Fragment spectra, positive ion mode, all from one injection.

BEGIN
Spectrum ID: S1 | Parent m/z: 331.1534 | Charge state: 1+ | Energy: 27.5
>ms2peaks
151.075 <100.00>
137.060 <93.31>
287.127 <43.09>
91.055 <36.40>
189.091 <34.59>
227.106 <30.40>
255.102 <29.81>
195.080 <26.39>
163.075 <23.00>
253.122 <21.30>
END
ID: The ion is C19H23O5+. (p = 1.00).
Peak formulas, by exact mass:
m/z 91.055 C7H7+
m/z 137.060 C8H9O2+
m/z 151.075 C9H11O2+
m/z 163.075 C10H11O2+
m/z 189.091 C12H13O2+
m/z 195.080 C14H11O+
m/z 227.106 C15H15O2+
m/z 253.122 C17H17O2+ loss of C2H6O3
m/z 255.102 C16H15O3+ loss of C3H8O2
m/z 287.127 C17H19O4+ loss of C2H4O

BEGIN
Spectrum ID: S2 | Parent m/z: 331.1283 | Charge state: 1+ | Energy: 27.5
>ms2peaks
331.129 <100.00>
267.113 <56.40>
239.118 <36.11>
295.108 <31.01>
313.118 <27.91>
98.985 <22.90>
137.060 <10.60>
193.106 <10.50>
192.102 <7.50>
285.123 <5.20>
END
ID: C17H19N2O5+; most likely C17H18N2O5 as [M+H]+. No structure assigned. (p = 0.82).
Peak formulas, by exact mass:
m/z 137.060 C8H9O2+
m/z 192.102 C11H14NO2+
m/z 239.118 C15H15N2O+ loss of C2H4O4
m/z 267.113 C16H15N2O2+ loss of CH2O2 + H2O
m/z 285.123 C16H17N2O3+ loss of CH2O2
m/z 295.108 C17H15N2O3+ loss of 2 H2O
m/z 313.118 C17H17N2O4+ loss of H2O
m/z 331.129 precursor

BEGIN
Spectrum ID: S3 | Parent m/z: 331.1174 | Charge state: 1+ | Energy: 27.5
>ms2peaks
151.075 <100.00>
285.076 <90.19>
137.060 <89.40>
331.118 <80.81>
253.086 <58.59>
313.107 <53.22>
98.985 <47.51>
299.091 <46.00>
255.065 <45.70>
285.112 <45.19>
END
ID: The ion is C18H19O6+. (p = 0.99).
Peak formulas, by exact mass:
m/z 137.060 C8H9O2+
m/z 151.075 C9H11O2+
m/z 253.086 C16H13O3+ loss of C2H6O3
m/z 255.065 C15H11O4+ loss of C3H8O2
m/z 285.076 C16H13O5+ loss of C2H6O
m/z 285.112 C17H17O4+ loss of CH2O2
m/z 299.091 C17H15O5+ loss of CH4O
m/z 313.107 C18H17O5+ loss of H2O
m/z 331.118 precursor

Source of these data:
Species named by the depositors: Cinnamomum camphora
Instrument: Q Exactive
Data set: Reference metabolome of Cinnamomum camphora, several tissues, redundant spectra removed
